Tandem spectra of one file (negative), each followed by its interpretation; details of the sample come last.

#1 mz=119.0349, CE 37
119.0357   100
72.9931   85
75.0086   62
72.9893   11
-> Ion formula C4H7O4-; adduct and structure open. Elutes at 3463 s.

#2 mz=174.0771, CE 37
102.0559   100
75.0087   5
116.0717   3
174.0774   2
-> Peaks explained: 102.0559 C4H8NO2-, 75.0087 C2H3O3-. C7H12NO4-; most likely C7H13NO4 as [M-H]-. No structure assigned. Elutes at 3452 s.

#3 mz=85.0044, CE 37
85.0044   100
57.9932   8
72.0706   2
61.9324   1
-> C2HN2O2-; most likely C2H2N2O2 as [M-H]-. No structure assigned. Elutes at 3447 s.
Candidates for C2H2N2O2 [M-H]-, with the chance of each: 1-cyano-N-hydroxyformamide, N#CC(=O)NO: 28%; not listed: 72%

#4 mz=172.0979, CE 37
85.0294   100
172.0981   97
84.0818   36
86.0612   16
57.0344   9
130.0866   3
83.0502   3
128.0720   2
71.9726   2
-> Assigned ions: 86.0612 C4H8NO-, 85.0294 C4H5O2-, 84.0818 C5H10N-. C8H14NO3-; most likely C8H15NO3 as [M-H]-. No structure assigned. Elutes at 3457 s.
Candidates for C8H15NO3 [M-H]-, with the chance of each: CC(C)(C(=O)O)N1CCOCC1: 33%; not listed: 67%

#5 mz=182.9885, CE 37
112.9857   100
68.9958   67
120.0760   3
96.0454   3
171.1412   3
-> Ion formula C3HF6O2-; adduct and structure open. Elutes at 3452 s.

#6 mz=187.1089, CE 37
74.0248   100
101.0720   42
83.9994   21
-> Assigned ions: 101.0720 C4H9N2O-, 74.0248 C2H4NO2-. C8H15N2O3-; most likely C8H16N2O3 as [M-H]-. No structure assigned. Elutes at 3446 s.
Candidates for C8H16N2O3 [M-H]-, with the chance of each: CCCNC(C)C(=O)NCC(=O)O (in silico): 10%; CN(C)CCCC(=O)NCC(=O)O (in silico): 4%; not listed: 86%

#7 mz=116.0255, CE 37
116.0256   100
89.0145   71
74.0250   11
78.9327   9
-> C6H2N3-; most likely C6H3N3 as [M-H]-. No structure assigned. Elutes at 3456 s.

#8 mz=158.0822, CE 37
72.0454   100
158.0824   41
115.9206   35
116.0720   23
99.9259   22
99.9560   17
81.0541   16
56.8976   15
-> C7H12NO3-; most likely C7H13NO3 as [M-H]-. No structure assigned. Elutes at 3454 s.

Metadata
Sample origin: Mus musculus
MS platform: Thermo Q Exactive Plus Orbitrap
Preparation in this study: Hepatocytes extracted on dry ice with 80:20 methanol:water, dried, reconstituted in acetonitrile:methanol:water; mixed mode HILICpak VT50 2D column, Q Exactive Plus, negative ESI, full MS 65-975 m/z.
Material: primary hepatocytes
Genotype: GLS2 knockout
Treatment: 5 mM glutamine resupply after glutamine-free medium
Time: 60 min after glutamine
This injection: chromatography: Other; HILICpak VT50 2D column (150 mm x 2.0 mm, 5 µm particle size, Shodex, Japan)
Data set: GLS2KO vs WT mouse hepatocytes
Accession: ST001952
